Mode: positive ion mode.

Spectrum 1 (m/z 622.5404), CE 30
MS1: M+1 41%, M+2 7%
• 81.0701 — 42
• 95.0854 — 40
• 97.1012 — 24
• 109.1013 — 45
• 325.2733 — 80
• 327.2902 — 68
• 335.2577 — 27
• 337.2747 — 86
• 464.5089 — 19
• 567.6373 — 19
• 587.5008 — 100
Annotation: [M+NH4]+ of DG 35:3, C38H68O5 (rule-based lipid annotation). Only the total of carbons and double bonds is known. Observed at 15.6 min.
Peak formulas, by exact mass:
  m/z 81.0701 C6H9+
  m/z 95.0854 C7H11+
  m/z 97.1012 C7H13+
  m/z 109.1013 C8H13+
  m/z 325.2733 C20H37O3+
  m/z 335.2577 C21H35O3+
  m/z 587.5008 C38H67O4+ (loss of H2O + NH3)

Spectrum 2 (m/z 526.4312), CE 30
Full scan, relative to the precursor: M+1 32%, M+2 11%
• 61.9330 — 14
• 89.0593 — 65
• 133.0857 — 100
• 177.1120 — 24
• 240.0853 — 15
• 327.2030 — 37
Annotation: C27H60NO8+; most likely C27H56O8 as [M+NH4]+. No structure assigned. Estimated probability 0.97. Observed at 15.6 min.
Structure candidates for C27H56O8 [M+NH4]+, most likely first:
  0.19 CCCCCCCCCCCCCOCCOCCOCCOCCOCCOCCOCCO
  0.10 CCCCCCCCCCCC(C)OCCOCCOCCOCCOCCOCCOCCO (in silico)
  0.71 other

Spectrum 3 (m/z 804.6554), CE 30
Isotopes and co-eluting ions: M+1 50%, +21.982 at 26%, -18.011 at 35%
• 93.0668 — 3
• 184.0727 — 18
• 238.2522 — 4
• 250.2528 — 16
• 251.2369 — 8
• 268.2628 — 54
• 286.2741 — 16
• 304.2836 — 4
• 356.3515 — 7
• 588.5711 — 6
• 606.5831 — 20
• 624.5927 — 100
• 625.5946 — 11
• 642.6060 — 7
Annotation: Lipid HexCer 39:0;O4 (C45H89NO10, [M+H]+); chains and positions are not fixed. Estimated probability 0.99. Observed at 15.6 min.
Peak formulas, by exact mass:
  m/z 184.0727 C9H12O4+•
  m/z 250.2528 C17H32N+
  m/z 251.2369 C17H31O+
  m/z 268.2628 C17H34NO+
  m/z 286.2741 C17H36NO2+
  m/z 356.3515 C22H46NO2+
  m/z 624.5927 C39H78NO4+

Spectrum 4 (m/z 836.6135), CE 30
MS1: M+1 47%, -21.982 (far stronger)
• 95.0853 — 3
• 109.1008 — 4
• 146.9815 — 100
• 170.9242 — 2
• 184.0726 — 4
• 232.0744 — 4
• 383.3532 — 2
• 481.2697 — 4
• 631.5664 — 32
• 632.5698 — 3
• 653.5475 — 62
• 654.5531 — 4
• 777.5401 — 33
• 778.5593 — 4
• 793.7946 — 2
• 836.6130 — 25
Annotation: Lipid PC 38:2 (C46H88NO8P, [M+Na]+); chains and positions are not fixed. Another ion of the same compound would help confirm this. Estimated probability 0.92. Observed at 15.6 min.
Peak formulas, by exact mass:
  m/z 109.1008 C8H13+
  m/z 146.9815 C2H5NaO4P+
  m/z 631.5664 C41H75O4+
  m/z 777.5401 C43H79NaO8P+ (loss of C3H9N)
  m/z 836.6130 C46H88NNaO8P+ precursor

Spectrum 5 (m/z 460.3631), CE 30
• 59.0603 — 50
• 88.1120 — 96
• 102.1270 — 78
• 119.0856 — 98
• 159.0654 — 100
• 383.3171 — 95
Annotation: Composition C25H50NO6+; not identified further. Estimated probability 0.96. Observed at 15.6 min.
Peak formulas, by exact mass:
  m/z 119.0856 C9H11+
  m/z 159.0654 C7H11O4+

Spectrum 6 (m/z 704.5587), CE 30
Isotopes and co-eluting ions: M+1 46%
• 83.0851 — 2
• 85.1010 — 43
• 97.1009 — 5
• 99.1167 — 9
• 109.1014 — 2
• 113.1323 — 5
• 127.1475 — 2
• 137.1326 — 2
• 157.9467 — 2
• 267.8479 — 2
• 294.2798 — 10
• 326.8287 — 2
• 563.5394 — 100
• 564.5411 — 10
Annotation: Composition C39H79NO7P+; not identified further. Estimated probability 0.97. Observed at 15.6 min.
Peak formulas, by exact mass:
  m/z 85.1010 C6H13+
  m/z 97.1009 C7H13+
  m/z 99.1167 C7H15+
  m/z 113.1323 C8H17+
  m/z 563.5394 C37H71O3+

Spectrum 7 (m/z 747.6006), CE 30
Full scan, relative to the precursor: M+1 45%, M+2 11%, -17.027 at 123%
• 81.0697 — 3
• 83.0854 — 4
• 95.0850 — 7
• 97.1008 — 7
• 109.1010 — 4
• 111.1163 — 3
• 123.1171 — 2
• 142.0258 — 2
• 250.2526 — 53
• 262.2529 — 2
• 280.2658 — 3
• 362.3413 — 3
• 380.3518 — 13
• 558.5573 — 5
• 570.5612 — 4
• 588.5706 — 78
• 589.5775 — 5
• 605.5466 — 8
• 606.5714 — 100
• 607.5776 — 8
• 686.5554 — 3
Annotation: C41H84N2O7P+; most likely C41H83N2O7P as [M+H]+. No structure assigned. Likely class: Organic phosphoric acids and derivatives. Estimated probability 0.98. Observed at 15.6 min.
Peak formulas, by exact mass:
  m/z 95.0850 C7H11+
  m/z 97.1008 C7H13+
  m/z 250.2526 C17H32N+
  m/z 380.3518 C24H46NO2+
  m/z 570.5612 C39H72NO+
  m/z 588.5706 C39H74NO2+

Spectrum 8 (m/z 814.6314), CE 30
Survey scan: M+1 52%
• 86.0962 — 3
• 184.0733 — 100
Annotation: C46H89NO8P+; most likely C46H88NO8P as [M+H]+. No structure assigned. Estimated probability 0.95. Observed at 15.6 min.
Peak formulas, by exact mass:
  m/z 184.0733 C5H15NO4P+

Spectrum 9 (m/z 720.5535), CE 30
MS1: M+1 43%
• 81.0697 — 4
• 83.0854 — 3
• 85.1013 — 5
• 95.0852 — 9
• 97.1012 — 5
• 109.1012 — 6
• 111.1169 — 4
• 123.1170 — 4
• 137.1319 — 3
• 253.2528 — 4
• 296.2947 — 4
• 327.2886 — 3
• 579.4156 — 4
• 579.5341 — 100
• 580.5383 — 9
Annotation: Fragments are those of a phosphatidylethanolamine. Mass fits PE 34:0, C39H78NO8P, as [M+H]+. Sum composition; the individual chains are not resolved. Observed at 15.6 min.
Peak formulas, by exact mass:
  m/z 81.0697 C6H9+
  m/z 85.1013 C6H13+
  m/z 95.0852 C7H11+
  m/z 97.1012 C7H13+
  m/z 109.1012 C8H13+
  m/z 111.1169 C8H15+
  m/z 579.5341 C37H71O4+

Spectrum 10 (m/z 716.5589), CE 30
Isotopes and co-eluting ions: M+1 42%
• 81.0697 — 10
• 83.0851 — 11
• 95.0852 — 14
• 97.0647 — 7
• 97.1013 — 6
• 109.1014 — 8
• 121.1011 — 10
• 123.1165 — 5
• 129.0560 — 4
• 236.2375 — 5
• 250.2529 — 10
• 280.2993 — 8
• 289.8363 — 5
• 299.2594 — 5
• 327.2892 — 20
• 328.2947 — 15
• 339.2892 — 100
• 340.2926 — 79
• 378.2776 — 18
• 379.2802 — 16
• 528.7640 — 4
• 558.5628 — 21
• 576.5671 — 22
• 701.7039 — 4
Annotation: Composition C40H79NO7P+; not identified further. Estimated probability 0.98. Observed at 15.6 min.
Peak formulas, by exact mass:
  m/z 81.0697 C6H9+
  m/z 83.0851 C6H11+
  m/z 95.0852 C7H11+
  m/z 97.0647 C6H9O+
  m/z 97.1013 C7H13+
  m/z 109.1014 C8H13+
  m/z 121.1011 C9H13+
  m/z 123.1165 C9H15+
  m/z 236.2375 C16H30N+
  m/z 250.2529 C17H32N+
  m/z 280.2993 C19H38N+
  m/z 327.2892 C20H39O3+
  m/z 339.2892 C21H39O3+
  m/z 378.2776 C26H36NO+

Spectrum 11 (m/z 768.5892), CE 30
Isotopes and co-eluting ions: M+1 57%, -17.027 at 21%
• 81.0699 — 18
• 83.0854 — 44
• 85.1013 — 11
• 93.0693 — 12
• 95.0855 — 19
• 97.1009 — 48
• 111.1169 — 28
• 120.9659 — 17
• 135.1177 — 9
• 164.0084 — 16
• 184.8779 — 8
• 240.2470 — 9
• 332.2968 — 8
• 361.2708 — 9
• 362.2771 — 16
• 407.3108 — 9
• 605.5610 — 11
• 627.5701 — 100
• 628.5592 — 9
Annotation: Composition C44H83NO7P+; not identified further. Estimated probability 0.94. Observed at 15.6 min.
Peak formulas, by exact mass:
  m/z 81.0699 C6H9+
  m/z 83.0854 C6H11+
  m/z 85.1013 C6H13+
  m/z 93.0693 C7H9+
  m/z 95.0855 C7H11+
  m/z 97.1009 C7H13+
  m/z 111.1169 C8H15+
  m/z 605.5610 C36H78O4P+
  m/z 627.5701 C42H75O3+

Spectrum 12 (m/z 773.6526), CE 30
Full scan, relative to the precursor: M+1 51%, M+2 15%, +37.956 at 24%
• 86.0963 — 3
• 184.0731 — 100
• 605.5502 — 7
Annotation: Level 3: SM 39:1;O2 | C44H89N2O6P | [M+H]+. Sum composition; the individual chains are not resolved. Observed at 15.7 min.
Peak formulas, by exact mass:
  m/z 184.0731 C5H15NO4P+

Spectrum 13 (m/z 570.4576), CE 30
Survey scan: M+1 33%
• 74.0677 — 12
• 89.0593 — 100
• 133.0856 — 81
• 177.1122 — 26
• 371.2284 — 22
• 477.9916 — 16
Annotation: C29H64NO9+; most likely C29H60O9 as [M+NH4]+. No structure assigned. Likely class: Organooxygen compounds. Estimated probability 0.94. Observed at 15.6 min.
Structure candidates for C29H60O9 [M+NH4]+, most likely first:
  0.26 CCCCCCCCCCCC(C)OCCOCCOCCOCCOCCOCCOCCOCCO
  0.14 CCCCCCCCCCCCCOCCOCCOCCOCCOCCOCCOCCOCCO
  0.04 CCCCCCCCCCC(CC)OCCOCCOCCOCCOCCOCCOCCOCCO (in silico)
  0.03 CCCCCCC(CCCCCC)OCCOCCOCCOCCOCCOCCOCCOCCO (in silico)
  0.53 other
Peak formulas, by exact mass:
  m/z 89.0593 C4H9O2+
  m/z 133.0856 C6H13O3+
  m/z 177.1122 C8H17O4+

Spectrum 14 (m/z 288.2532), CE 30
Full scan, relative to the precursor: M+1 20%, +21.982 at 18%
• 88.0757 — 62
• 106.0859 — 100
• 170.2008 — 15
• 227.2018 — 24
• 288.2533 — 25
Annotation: [M+H]+ of C16H33NO3: Lauryl diethanolamide, CCCCCCCCCCCC(=O)N(CCO)CCO, or an isomer much like it. Estimated probability 0.99. Observed at 15.6 min.
Structure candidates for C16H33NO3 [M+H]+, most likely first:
  0.16 Lauryl diethanolamide, CCCCCCCCCCCC(=O)N(CCO)CCO
  0.84 other
Peak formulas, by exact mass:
  m/z 88.0757 C4H10NO+
  m/z 106.0859 C4H12NO2+
  m/z 288.2533 C16H34NO3+ precursor

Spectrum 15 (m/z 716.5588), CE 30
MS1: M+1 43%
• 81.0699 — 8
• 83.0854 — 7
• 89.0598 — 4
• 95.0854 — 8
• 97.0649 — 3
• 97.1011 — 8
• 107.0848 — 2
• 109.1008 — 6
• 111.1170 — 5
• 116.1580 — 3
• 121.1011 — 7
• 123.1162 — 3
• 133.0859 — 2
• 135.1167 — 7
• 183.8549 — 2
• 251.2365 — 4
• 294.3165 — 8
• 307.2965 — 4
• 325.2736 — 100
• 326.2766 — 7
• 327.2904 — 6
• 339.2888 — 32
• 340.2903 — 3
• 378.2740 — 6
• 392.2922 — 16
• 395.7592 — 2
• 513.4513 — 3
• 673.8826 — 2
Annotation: Composition C40H79NO7P+; not identified further. Likely class: Glycerophospholipids. Estimated probability 0.99. Observed at 15.7 min.
Peak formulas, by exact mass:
  m/z 81.0699 C6H9+
  m/z 83.0854 C6H11+
  m/z 95.0854 C7H11+
  m/z 97.1011 C7H13+
  m/z 109.1008 C8H13+
  m/z 111.1170 C8H15+
  m/z 121.1011 C9H13+
  m/z 135.1167 C10H15+
  m/z 251.2365 C17H31O+
  m/z 325.2736 C20H37O3+
  m/z 339.2888 C21H39O3+
  m/z 392.2922 C20H43NO4P+

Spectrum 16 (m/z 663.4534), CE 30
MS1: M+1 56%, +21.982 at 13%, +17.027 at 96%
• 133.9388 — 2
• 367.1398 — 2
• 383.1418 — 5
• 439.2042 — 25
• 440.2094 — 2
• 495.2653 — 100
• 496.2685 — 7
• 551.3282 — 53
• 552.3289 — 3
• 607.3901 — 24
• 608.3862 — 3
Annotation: [M+H]+ of Tris(2,4-di-tert-butylphenyl)phosphate (C42H63O4P); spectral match. CC(C)(C)c1ccc(OP(=O)(Oc2ccc(C(C)(C)C)cc2C(C)(C)C)Oc2ccc(C(C)(C)C)cc2C(C)(C)C)c(C(C)(C)C)c1. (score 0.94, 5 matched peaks). Observed at 15.6 min.
Peak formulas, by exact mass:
  m/z 495.2653 C30H40O4P+
  m/z 551.3282 C34H48O4P+
  m/z 607.3901 C38H56O4P+ (loss of C4H8)

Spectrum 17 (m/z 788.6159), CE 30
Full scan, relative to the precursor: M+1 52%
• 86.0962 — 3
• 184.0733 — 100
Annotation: C44H87NO8P+; most likely C44H86NO8P as [M+H]+. No structure assigned. Estimated probability 0.99. Observed at 15.7 min.
Peak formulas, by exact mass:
  m/z 184.0733 C5H15NO4P+

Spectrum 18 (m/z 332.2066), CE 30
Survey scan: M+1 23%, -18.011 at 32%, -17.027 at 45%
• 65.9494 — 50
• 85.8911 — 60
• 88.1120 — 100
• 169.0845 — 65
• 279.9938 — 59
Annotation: Unassigned. Observed at 15.6 min.

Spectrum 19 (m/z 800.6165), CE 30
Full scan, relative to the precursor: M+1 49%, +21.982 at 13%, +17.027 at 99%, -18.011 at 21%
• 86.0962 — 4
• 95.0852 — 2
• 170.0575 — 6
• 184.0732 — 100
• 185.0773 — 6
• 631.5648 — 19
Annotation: Composition C45H87NO8P+; not identified further. Estimated probability 0.99. Observed at 15.6 min.
Peak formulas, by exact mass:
  m/z 170.0575 C4H13NO4P+
  m/z 184.0732 C5H15NO4P+
  m/z 631.5648 C41H75O4+

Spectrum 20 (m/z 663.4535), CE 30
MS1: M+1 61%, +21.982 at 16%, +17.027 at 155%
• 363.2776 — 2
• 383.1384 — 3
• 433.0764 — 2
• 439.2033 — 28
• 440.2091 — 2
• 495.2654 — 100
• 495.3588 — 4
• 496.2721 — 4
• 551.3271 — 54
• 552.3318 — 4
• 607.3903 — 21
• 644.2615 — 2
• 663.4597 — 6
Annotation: Putatively Tris(2,4-di-tert-butylphenyl)phosphate (C42H63O4P, [M+H]+): CC(C)(C)c1ccc(OP(=O)(Oc2ccc(C(C)(C)C)cc2C(C)(C)C)Oc2ccc(C(C)(C)C)cc2C(C)(C)C)c(C(C)(C)C)c1 No standard was run, so an isomer is possible. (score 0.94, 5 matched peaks). Observed at 15.7 min.
Peak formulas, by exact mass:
  m/z 439.2033 C26H32O4P+
  m/z 495.2654 C30H40O4P+
  m/z 551.3271 C34H48O4P+
  m/z 607.3903 C38H56O4P+ (loss of C4H8)
  m/z 663.4597 C42H64O4P+ precursor

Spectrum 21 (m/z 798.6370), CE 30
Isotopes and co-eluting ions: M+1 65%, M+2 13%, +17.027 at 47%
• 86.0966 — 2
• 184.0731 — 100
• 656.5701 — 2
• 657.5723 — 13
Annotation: ether phosphatidylcholine; PC O-38:3; C46H88NO7P; [M+H]+. Only the total of carbons and double bonds is known. Observed at 15.6 min.
Peak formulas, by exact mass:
  m/z 184.0731 C5H15NO4P+

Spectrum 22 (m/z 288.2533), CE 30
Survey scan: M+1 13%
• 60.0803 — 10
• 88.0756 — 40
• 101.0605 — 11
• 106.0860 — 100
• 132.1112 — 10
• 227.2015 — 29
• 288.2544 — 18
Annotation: [M+H]+ of C16H33NO3: Lauryl diethanolamide, CCCCCCCCCCCC(=O)N(CCO)CCO, or an isomer much like it. Likely class: Fatty Acyls. Estimated probability 0.98. Observed at 15.7 min.
Structure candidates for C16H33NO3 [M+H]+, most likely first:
  0.16 Lauryl diethanolamide, CCCCCCCCCCCC(=O)N(CCO)CCO
  0.84 other
Peak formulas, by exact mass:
  m/z 60.0803 C3H10N+
  m/z 88.0756 C4H10NO+
  m/z 101.0605 C5H9O2+
  m/z 106.0860 C4H12NO2+
  m/z 288.2544 C16H34NO3+ precursor

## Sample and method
Organism: Caenorhabditis elegans
MS platform: Thermo Orbitrap ID-X Tribrid
Study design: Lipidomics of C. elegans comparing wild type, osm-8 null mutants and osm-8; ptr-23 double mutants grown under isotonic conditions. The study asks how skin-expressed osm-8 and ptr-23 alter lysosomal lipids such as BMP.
Material: whole worms (day 1 adults)
Medium: NGM plates with OP50, 51 mM NaCl
Genotype: wild type
Time: day 1 adult
Method: positive mode lipidomics, C18
Project: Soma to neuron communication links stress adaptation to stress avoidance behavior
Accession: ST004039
